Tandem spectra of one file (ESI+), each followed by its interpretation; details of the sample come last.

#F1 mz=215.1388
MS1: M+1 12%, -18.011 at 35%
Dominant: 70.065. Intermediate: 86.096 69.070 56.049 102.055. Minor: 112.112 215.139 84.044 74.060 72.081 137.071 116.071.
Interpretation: [M+H]+ of C10H18N2O3. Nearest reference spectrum H-Pro-Val-OH, CC(C)C(NC(=O)C1CCCN1)C(=O)O; the fit is partial, so an isomer is as likely. Compound class: Carboxylic acids and derivatives. Elutes at 2.1 min. Collision energy 50.
Peaks: 69.070 = C5H9+ loss of C5H10N2O3 | 70.065 = C4H8N+ loss of C6H11NO3 | 72.081 = C4H10N+ loss of C6H9NO3 | 74.060 = C3H8NO+ loss of C7H11NO2 | 84.044 = C4H6NO+ loss of C6H13NO2 | 86.096 = C5H12N+ loss of C5H7NO3 | 116.071 = C5H10NO2+ loss of C5H9NO | 215.139 = precursor

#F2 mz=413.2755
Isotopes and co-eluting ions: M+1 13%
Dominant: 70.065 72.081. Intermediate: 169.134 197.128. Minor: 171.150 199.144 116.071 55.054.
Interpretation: Likely formula C20H36N4O5 ([M+H]+, ion C20H37N4O5+). Class: Polypeptides. Confidence 1.00. Elutes at 2.0 min. Collision energy 50.
Peaks: 70.065 = C4H8N+ | 72.081 = C4H10N+ | 116.071 = C5H10NO2+ | 169.134 = C9H17N2O+ | 171.150 = C9H19N2O+ | 197.128 = C10H17N2O2+ | 199.144 = C10H19N2O2+
Ranked candidates for C20H36N4O5 [M+H]+: CC(C)C(NC(=O)C(NC(=O)C(NC(=O)C1CCCN1)C(C)C)C(C)C)C(=O)O (in silico) (20%) | not listed (80%)

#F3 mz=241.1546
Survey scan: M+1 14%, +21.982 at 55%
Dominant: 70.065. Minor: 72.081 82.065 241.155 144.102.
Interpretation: Likely formula C12H20N2O3 ([M+H]+, ion C12H21N2O3+). Class: Carboxylic acids and derivatives. Confidence 0.74. Elutes at 2.1 min. Collision energy 50.
Peaks: 70.065 = C4H8N+ loss of C8H13NO3 | 241.155 = precursor
Ranked candidates for C12H20N2O3 [M+H]+: O=C(NC1(C(=O)O)CCCCC1)C1CCCN1 (41%) | not listed (59%)

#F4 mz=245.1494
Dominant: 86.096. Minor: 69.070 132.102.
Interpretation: Likely formula C11H20N2O4 ([M+H]+, ion C11H21N2O4+). Class: Carboxylic acids and derivatives. Confidence 0.97. Elutes at 2.0 min. Collision energy 50.
Peaks: 69.070 = C5H9+ loss of C6H12N2O4 | 86.096 = C5H12N+ loss of C6H9NO4

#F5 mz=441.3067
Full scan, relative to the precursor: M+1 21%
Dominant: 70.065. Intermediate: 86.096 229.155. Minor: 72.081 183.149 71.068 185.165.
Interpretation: Likely formula C22H40N4O5 ([M+H]+, ion C22H41N4O5+). Confidence 0.99. Elutes at 2.0 min. Collision energy 50.
Peaks: 70.065 = C4H8N+ | 72.081 = C4H10N+ | 86.096 = C5H12N+ | 183.149 = C10H19N2O+ | 229.155 = C11H21N2O3+
Ranked candidates for C22H40N4O5 [M+H]+: CCC(C)C(N)C(=O)NC(C(=O)N1CCCC1C(=O)NC(C(=O)O)C(C)CC)C(C)C (in silico) (13%) | not listed (87%)

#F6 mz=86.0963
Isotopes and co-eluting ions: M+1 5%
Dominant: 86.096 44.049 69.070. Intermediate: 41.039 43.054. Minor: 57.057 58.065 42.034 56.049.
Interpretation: The ion is C5H12N+. May be an in-source fragment. Confidence 1.00. Elutes at 2.1 min. Collision energy 50.
Peaks: 41.039 = C3H5+ loss of C2H7N | 43.054 = C3H7+ loss of C2H5N | 44.049 = C2H6N+ loss of C3H6 | 58.065 = C3H8N+ loss of C2H4 | 69.070 = C5H9+ loss of NH3 | 86.096 = precursor

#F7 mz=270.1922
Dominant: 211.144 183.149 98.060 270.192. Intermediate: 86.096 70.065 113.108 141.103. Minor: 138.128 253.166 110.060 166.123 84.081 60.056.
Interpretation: Likely formula C12H23N5O2 ([M+H]+, ion C12H24N5O2+). Class: Carboxylic acids and derivatives. Confidence 0.99. Elutes at 2.0 min. Collision energy 50.
Peaks: 70.065 = C4H8N+ | 84.081 = C5H10N+ loss of C7H14N4O2 | 86.096 = C5H12N+ loss of C7H12N4O2 | 98.060 = C5H8NO+ loss of C7H16N4O | 110.060 = C6H8NO+ loss of C6H16N4O | 113.108 = C6H13N2+ loss of C6H11N3O2 | 138.128 = C9H16N+ loss of C3H8N4O2 | 141.103 = C7H13N2O+ loss of C5H11N3O | 166.123 = C10H16NO+ loss of C2H8N4O | 183.149 = C10H19N2O+ loss of C2H5N3O | 211.144 = C11H19N2O2+ loss of CH5N3 | 253.166 = C12H21N4O2+ loss of NH3 | 270.192 = precursor
Ranked candidates for C12H23N5O2 [M+H]+: cyclo(L-Leu-Arg), CC(C)CC1NC(=O)C(CCCNC(=N)N)NC1=O (44%) | CCC(C)C1NC(=O)C(CCCNC(=N)N)NC1=O (in silico) (7%) | not listed (49%)

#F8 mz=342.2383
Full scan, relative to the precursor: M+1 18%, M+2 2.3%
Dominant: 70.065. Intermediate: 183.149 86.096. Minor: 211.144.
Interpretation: The ion is C17H32N3O4+. Class: Carboxylic acids and derivatives. Confidence 1.00. Elutes at 2.0 min. Collision energy 50.
Peaks: 70.065 = C4H8N+ | 86.096 = C5H12N+ | 183.149 = C10H19N2O+ loss of C7H13NO3

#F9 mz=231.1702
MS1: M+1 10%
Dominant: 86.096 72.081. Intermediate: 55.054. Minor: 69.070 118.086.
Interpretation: The ion is C11H23N2O3+. Class: Carboxylic acids and derivatives. Confidence 1.00. Elutes at 2.1 min. Collision energy 50.
Peaks: 55.054 = C4H7+ loss of C7H16N2O3 | 69.070 = C5H9+ loss of C6H14N2O3 | 72.081 = C4H10N+ loss of C7H13NO3 | 86.096 = C5H12N+ loss of C6H11NO3

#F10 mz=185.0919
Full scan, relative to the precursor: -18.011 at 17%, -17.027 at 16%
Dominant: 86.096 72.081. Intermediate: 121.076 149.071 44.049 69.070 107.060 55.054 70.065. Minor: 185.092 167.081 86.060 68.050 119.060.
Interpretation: The ion is C8H13N2O3+. Confidence 1.00. Elutes at 2.0 min. Collision energy 50.
Peaks: 44.049 = C2H6N+ loss of C6H7NO3 | 55.054 = C4H7+ loss of C4H6N2O3 | 68.050 = C4H6N+ loss of C4H7NO3 | 69.070 = C5H9+ loss of C3H4N2O3 | 70.065 = C4H8N+ loss of C4H5NO3 | 72.081 = C4H10N+ loss of C4H3NO3 | 86.060 = C4H8NO+ loss of C4H5NO2 | 86.096 = C5H12N+ loss of C3HNO3 | 107.060 = C6H7N2+ loss of C2H6O3 | 119.060 = C7H7N2+ loss of CH6O3 | 121.076 = C7H9N2+ loss of CH2O2 + H2O | 149.071 = C8H9N2O+ loss of 2 H2O | 167.081 = C8H11N2O2+ loss of H2O | 185.092 = precursor
Ranked candidates for C8H12N2O3 [M+H]+: 3-[3-(hydroxymethyl)pyrazin-2-yl]propane-1,2-diol, OCc1nccnc1CC(O)CO (9%) | 4-pyrazin-2-ylbutane-1,2,3-triol, OCC(O)C(O)Cc1cnccn1 (4%) | not listed (87%)

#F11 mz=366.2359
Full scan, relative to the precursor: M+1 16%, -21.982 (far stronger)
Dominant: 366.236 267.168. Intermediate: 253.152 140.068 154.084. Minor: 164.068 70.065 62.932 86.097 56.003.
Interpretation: Likely formula C17H33N3O4 ([M+Na]+, ion C17H33N3NaO4+). Confidence 1.00. Elutes at 2.0 min. Collision energy 50.
Peaks: 70.065 = C4H8N+ | 86.097 = C5H12N+ | 140.068 = C5H11NNaO2+ | 154.084 = C6H13NNaO2+ | 164.068 = C7H11NNaO2+ | 253.152 = C11H22N2NaO3+ loss of C6H11NO | 267.168 = C12H24N2NaO3+ loss of C5H9NO | 366.236 = precursor

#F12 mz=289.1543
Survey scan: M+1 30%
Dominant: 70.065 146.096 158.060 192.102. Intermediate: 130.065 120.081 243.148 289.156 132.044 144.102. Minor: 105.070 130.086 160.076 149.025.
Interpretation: Likely formula C16H20N2O3 ([M+H]+, ion C16H21N2O3+). Class: Carboxylic acids and derivatives. Confidence 0.92. Elutes at 2.0 min. Collision energy 50.
Peaks: 70.065 = C4H8N+ | 105.070 = C8H9+ loss of C8H12N2O3 | 120.081 = C8H10N+ loss of C8H11NO3 | 130.065 = C9H8N+ loss of C7H13NO3 | 130.086 = C6H12NO2+ loss of C10H9NO | 132.044 = C8H6NO+ loss of C8H15NO2 | 144.102 = C7H14NO2+ loss of C9H7NO | 146.096 = C10H12N+ loss of C6H9NO3 | 158.060 = C10H8NO+ loss of C6H13NO2 | 160.076 = C10H10NO+ loss of C6H11NO2 | 192.102 = C11H14NO2+ loss of C5H7NO | 243.148 = C15H19N2O+ loss of CH2O2 | 289.156 = precursor

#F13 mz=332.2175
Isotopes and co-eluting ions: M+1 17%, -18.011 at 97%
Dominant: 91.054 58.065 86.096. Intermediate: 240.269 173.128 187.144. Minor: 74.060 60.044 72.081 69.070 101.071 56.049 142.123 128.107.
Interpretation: Likely formula C15H29N3O5 ([M+H]+, ion C15H30N3O5+). Confidence 0.97. Elutes at 2.0 min. Collision energy 50.
Peaks: 58.065 = C3H8N+ | 60.044 = C2H6NO+ | 69.070 = C5H9+ | 72.081 = C4H10N+ | 74.060 = C3H8NO+ | 86.096 = C5H12N+ | 91.054 = C7H7+ | 173.128 = C8H17N2O2+ loss of C7H13NO3 | 187.144 = C9H19N2O2+ loss of C6H11NO3
Ranked candidates for C15H29N3O5 [M+H]+: Ile-Thr-Val, CCC(C)C(N)C(=O)NC(C(=O)NC(C(=O)O)C(C)C)C(C)O (50%) | Leu-Thr-Val, CC(C)CC(N)C(=O)NC(C(=O)NC(C(=O)O)C(C)C)C(C)O (8%) | not listed (42%)

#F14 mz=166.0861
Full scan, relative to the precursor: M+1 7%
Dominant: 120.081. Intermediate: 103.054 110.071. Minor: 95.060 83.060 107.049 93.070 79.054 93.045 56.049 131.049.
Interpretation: The ion is C9H12NO2+. Class: Carboxylic acids and derivatives. May be an in-source fragment. Confidence 1.00. Elutes at 2.1 min. Collision energy 50.
Peaks: 103.054 = C8H7+ loss of CH5NO2 | 120.081 = C8H10N+ loss of CH2O2

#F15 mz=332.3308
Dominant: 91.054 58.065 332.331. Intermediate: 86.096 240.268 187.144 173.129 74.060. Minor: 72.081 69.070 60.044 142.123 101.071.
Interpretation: Benzyl-dimethyl-tetradecylammonium, CCCCCCCCCCCCCC[N+](C)(C)Cc1ccccc1 or a close isomer (C23H42N, [M]+). Class: Benzene and substituted derivatives. Confidence 0.92. Elutes at 2.0 min. Collision energy 50.
Peaks: 58.065 = C3H8N+ | 72.081 = C4H10N+ | 86.096 = C5H12N+ | 91.054 = C7H7+ | 240.268 = C16H34N+ loss of C7H8 | 332.331 = precursor
Ranked candidates for C23H42N [M]+: Benzyl-dimethyl-tetradecylammonium, CCCCCCCCCCCCCC[N+](C)(C)Cc1ccccc1 (92%) | not listed (8%)

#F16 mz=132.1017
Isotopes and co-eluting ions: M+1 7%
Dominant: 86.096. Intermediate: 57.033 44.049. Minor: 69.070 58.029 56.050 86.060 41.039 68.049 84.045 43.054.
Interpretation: [M+H]+ of C6H13NO2. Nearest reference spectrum Leucine, CC(C)CC(N)C(=O)O; the fit is partial, so an isomer is as likely. The spectrum does not separate it from Norleucine (CCCCC(N)C(=O)O). (Carboxylic acids and derivatives). Elutes at 2.0 min. Collision energy 50.
Peaks: 41.039 = C3H5+ loss of C3H9NO2 | 43.054 = C3H7+ loss of C3H7NO2 | 44.049 = C2H6N+ loss of C4H8O2 | 69.070 = C5H9+ loss of CH5NO2 | 86.096 = C5H12N+ loss of CH2O2

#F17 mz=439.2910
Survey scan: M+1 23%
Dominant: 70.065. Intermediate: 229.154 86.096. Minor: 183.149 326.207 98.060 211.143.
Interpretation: Likely formula C22H38N4O5 ([M+H]+, ion C22H39N4O5+). Class: Polypeptides. Confidence 0.99. Elutes at 2.0 min. Collision energy 50.
Peaks: 70.065 = C4H8N+ | 86.096 = C5H12N+ | 98.060 = C5H8NO+ | 183.149 = C10H19N2O+ | 229.154 = C11H21N2O3+ | 326.207 = C16H28N3O4+ loss of C6H11NO
Ranked candidates for C22H38N4O5 [M+H]+: CC(C)CC(N)C(=O)N1CCCC1C(=O)N1CCCC1C(=O)NC(CC(C)C)C(=O)O (4%) | CCC(C)C(NC(=O)C1CCCN1C(=O)C1CCCN1C(=O)C(N)CC(C)C)C(=O)O (in silico) (4%) | CCC(C)C(N)C(=O)N1CCCC1C(=O)N1CCCC1C(=O)NC(C(=O)O)C(C)CC (in silico) (3%) | CCC(C)C(N)C(=O)N1CCCC1C(=O)N1CCCC1C(=O)NC(CC(C)C)C(=O)O (in silico) (3%) | not listed (86%)

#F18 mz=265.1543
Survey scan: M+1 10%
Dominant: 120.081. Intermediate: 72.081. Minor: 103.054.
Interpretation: The ion is C14H21N2O3+. Class: Carboxylic acids and derivatives. May be an in-source fragment. Confidence 1.00. Elutes at 2.0 min. Collision energy 50.
Peaks: 72.081 = C4H10N+ loss of C10H11NO3 | 103.054 = C8H7+ loss of C6H14N2O3 | 120.081 = C8H10N+ loss of C6H11NO3

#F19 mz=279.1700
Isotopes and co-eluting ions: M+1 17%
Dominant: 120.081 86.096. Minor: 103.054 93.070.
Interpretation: The ion is C15H23N2O3+. Class: Carboxylic acids and derivatives. Confidence 1.00. Elutes at 2.1 min. Collision energy 50.
Peaks: 86.096 = C5H12N+ loss of C10H11NO3 | 103.054 = C8H7+ loss of C7H16N2O3 | 120.081 = C8H10N+ loss of C7H13NO3

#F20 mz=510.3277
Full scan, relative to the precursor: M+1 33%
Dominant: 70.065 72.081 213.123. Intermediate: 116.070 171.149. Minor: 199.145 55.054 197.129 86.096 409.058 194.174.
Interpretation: The ion is C25H44N5O6+. Class: Polypeptides. Confidence 1.00. Elutes at 2.0 min. Collision energy 50.
Peaks: 55.054 = C4H7+ | 70.065 = C4H8N+ | 72.081 = C4H10N+ | 116.070 = C5H10NO2+ | 171.149 = C9H19N2O+ | 199.145 = C10H19N2O2+ | 213.123 = C10H17N2O3+

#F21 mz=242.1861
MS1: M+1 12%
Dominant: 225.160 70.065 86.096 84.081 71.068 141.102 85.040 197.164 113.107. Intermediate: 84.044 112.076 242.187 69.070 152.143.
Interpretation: Likely formula C12H23N3O2 ([M+H]+, ion C12H24N3O2+). Confidence 0.71. Elutes at 2.0 min. Collision energy 50.
Peaks: 69.070 = C5H9+ loss of C7H15N3O2 | 70.065 = C4H8N+ loss of C8H16N2O2 | 84.044 = C4H6NO+ loss of C8H18N2O | 84.081 = C5H10N+ loss of C7H14N2O2 | 85.040 = C3H5N2O+ loss of C9H19NO | 86.096 = C5H12N+ loss of C7H12N2O2 | 112.076 = C6H10NO+ loss of C6H14N2O | 113.107 = C6H13N2+ loss of C6H11NO2 | 141.102 = C7H13N2O+ loss of C5H11NO | 152.143 = C10H18N+ loss of C2H6N2O2 | 197.164 = C11H21N2O+ loss of CH3NO | 225.160 = C12H21N2O2+ loss of NH3 | 242.187 = precursor
Ranked candidates for C12H23N3O2 [M+H]+: 3-(4-aminobutyl)-6-(2-methylpropyl)piperazine-2,5-dione, CC(C)CC1NC(=O)C(CCCCN)NC1=O (34%) | 3-(4-aminobutyl)-6-[(2S)-butan-2-yl]piperazine-2,5-dione, CCC(C)C1NC(=O)C(CCCCN)NC1=O (in silico) (12%) | not listed (54%)

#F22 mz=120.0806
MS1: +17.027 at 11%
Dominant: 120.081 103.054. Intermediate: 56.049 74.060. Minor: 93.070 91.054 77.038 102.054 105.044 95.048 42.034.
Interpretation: The ion is C8H10N+. Confidence 1.00. Elutes at 2.0 min. Collision energy 50.
Peaks: 56.049 = C3H6N+ loss of C5H4 | 77.038 = C6H5+ loss of C2H5N | 91.054 = C7H7+ loss of CH3N | 93.070 = C7H9+ loss of HCN | 103.054 = C8H7+ loss of NH3 | 120.081 = precursor

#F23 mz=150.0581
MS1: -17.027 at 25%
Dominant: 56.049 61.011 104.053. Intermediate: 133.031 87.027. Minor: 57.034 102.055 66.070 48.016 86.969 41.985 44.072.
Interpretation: Putatively Methionine (C5H11NO2S, [M+H]+): CSCCC(N)C(=O)O. (Organic acids and derivatives / Carboxylic acids and derivatives). Elutes at 2.0 min. Collision energy 50.
Peaks: 56.049 = C3H6N+ loss of C2H6O2S | 61.011 = C2H5S+ loss of C3H7NO2 | 102.055 = C4H8NO2+ loss of CH4S | 104.053 = C4H10NS+ loss of CH2O2 | 133.031 = C5H9O2S+ loss of NH3

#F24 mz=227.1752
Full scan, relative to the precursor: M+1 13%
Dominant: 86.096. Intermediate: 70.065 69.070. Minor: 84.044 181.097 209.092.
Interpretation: The ion is C12H23N2O2+. Class: Carboxylic acids and derivatives. Confidence 0.99. Elutes at 2.0 min. Collision energy 50.
Peaks: 69.070 = C5H9+ loss of C7H14N2O2 | 70.065 = C4H8N+ loss of C8H15NO2 | 84.044 = C4H6NO+ loss of C8H17NO | 86.096 = C5H12N+ loss of C7H11NO2

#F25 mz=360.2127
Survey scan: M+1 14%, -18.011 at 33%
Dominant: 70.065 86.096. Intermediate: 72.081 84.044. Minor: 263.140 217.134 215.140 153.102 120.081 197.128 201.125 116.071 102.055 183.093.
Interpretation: Likely formula C16H29N3O6 ([M+H]+, ion C16H30N3O6+). Confidence 0.93. Elutes at 2.1 min. Collision energy 50.
Peaks: 70.065 = C4H8N+ | 72.081 = C4H10N+ | 84.044 = C4H6NO+ | 86.096 = C5H12N+ | 153.102 = C8H13N2O+ | 215.140 = C10H19N2O3+ loss of C6H11NO3 | 217.134 = C13H17N2O+ loss of C3H13NO5 | 263.140 = C14H19N2O3+ loss of C2H11NO3

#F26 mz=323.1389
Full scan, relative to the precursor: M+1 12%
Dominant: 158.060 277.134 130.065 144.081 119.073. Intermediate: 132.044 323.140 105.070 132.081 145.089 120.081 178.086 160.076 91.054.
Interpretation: Likely formula C19H18N2O3 ([M+H]+, ion C19H19N2O3+). Confidence 0.80. Elutes at 2.1 min. Collision energy 50.
Peaks: 91.054 = C7H7+ | 105.070 = C8H9+ | 119.073 = C8H9N+• | 120.081 = C8H10N+ | 130.065 = C9H8N+ loss of C10H11NO3 | 132.044 = C8H6NO+ loss of C11H13NO2 | 132.081 = C9H10N+ loss of C10H9NO3 | 144.081 = C10H10N+ loss of C9H9NO3 | 145.089 = C10H11N+• | 158.060 = C10H8NO+ loss of C9H11NO2 | 160.076 = C10H10NO+ loss of C9H9NO2 | 178.086 = C10H12NO2+ loss of C9H7NO | 277.134 = C18H17N2O+ loss of CH2O2 | 323.140 = precursor

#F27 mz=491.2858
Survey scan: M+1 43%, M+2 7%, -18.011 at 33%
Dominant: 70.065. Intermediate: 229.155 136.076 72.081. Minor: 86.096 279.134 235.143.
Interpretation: Likely formula C25H38N4O6 ([M+H]+, ion C25H39N4O6+). Class: Polypeptides. Confidence 0.99. Elutes at 2.1 min. Collision energy 50.
Peaks: 70.065 = C4H8N+ | 72.081 = C4H10N+ | 86.096 = C5H12N+ | 136.076 = C8H10NO+ | 229.155 = C11H21N2O3+
Ranked candidates for C25H38N4O6 [M+H]+: CC(C)CC(NC(=O)C(N)C(C)C)C(=O)N1CCCC1C(=O)NC(Cc1ccc(O)cc1)C(=O)O (in silico) (7%) | CCC(C)C(NC(=O)C(N)C(C)C)C(=O)N1CCCC1C(=O)NC(Cc1ccc(O)cc1)C(=O)O (in silico) (5%) | not listed (88%)

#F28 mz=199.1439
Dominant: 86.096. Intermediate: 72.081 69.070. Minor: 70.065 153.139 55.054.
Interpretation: The ion is C10H19N2O2+. Confidence 1.00. Elutes at 2.0 min. Collision energy 50.
Peaks: 69.070 = C5H9+ loss of C5H10N2O2 | 72.081 = C4H10N+ loss of C6H9NO2 | 86.096 = C5H12N+ loss of C5H7NO2
Ranked candidates for C10H18N2O2 [M+H]+: 3,6-Diisopropylpiperazine-2,5-dione, CC(C)C1NC(=O)C(C(C)C)NC1=O (22%) | 3-propan-2-yl-6-propylpiperazine-2,5-dione, CCCC1NC(=O)C(C(C)C)NC1=O (14%) | not listed (64%)

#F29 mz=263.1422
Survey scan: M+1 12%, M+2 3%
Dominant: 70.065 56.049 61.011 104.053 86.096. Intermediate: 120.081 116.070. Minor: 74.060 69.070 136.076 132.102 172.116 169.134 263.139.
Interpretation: Likely formula C11H22N2O3S ([M+H]+, ion C11H23N2O3S+). Class: Carboxylic acids and derivatives. Confidence 0.99. Elutes at 2.0 min. Collision energy 50.
Peaks: 56.049 = C3H6N+ | 61.011 = C2H5S+ | 69.070 = C5H9+ loss of C6H14N2O3S | 70.065 = C4H8N+ loss of C7H15NO3S | 74.060 = C3H8NO+ loss of C8H15NO2S | 86.096 = C5H12N+ loss of C6H11NO3S | 104.053 = C4H10NS+ loss of C7H13NO3 | 116.070 = C5H10NO2+ loss of C6H13NOS | 120.081 = C8H10N+ loss of C3H13NO3S | 136.076 = C8H10NO+ loss of C3H13NO2S | 263.139 = precursor
Ranked candidates for C11H22N2O3S [M+H]+: methionylisoleucine, CCC(C)C(NC(=O)C(N)CCSC)C(=O)O (42%) | not listed (58%)

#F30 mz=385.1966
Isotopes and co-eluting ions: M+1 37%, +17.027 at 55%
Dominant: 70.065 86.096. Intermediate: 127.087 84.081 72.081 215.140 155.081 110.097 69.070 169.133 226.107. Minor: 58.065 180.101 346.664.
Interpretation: Ion C18H29N2O7+; neutral C18H28N2O7, RDBE 6; structure open. Elutes at 2.1 min. Collision energy 50.
Peaks: 58.065 = C3H8N+ | 69.070 = C5H9+ | 70.065 = C4H8N+ | 72.081 = C4H10N+ | 84.081 = C5H10N+ | 86.096 = C5H12N+ | 110.097 = C7H12N+ | 127.087 = C6H11N2O+ | 155.081 = C7H11N2O2+ | 169.133 = C9H17N2O+ | 226.107 = C11H16NO4+ loss of C7H13NO3

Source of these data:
Source: Escherichia coli
Mass spectrometer: Thermo Orbitrap Exploris 240
Material: culture supernatant
Dose: 4x MIC
Time: 2 h
Strain: clinical isolate
Data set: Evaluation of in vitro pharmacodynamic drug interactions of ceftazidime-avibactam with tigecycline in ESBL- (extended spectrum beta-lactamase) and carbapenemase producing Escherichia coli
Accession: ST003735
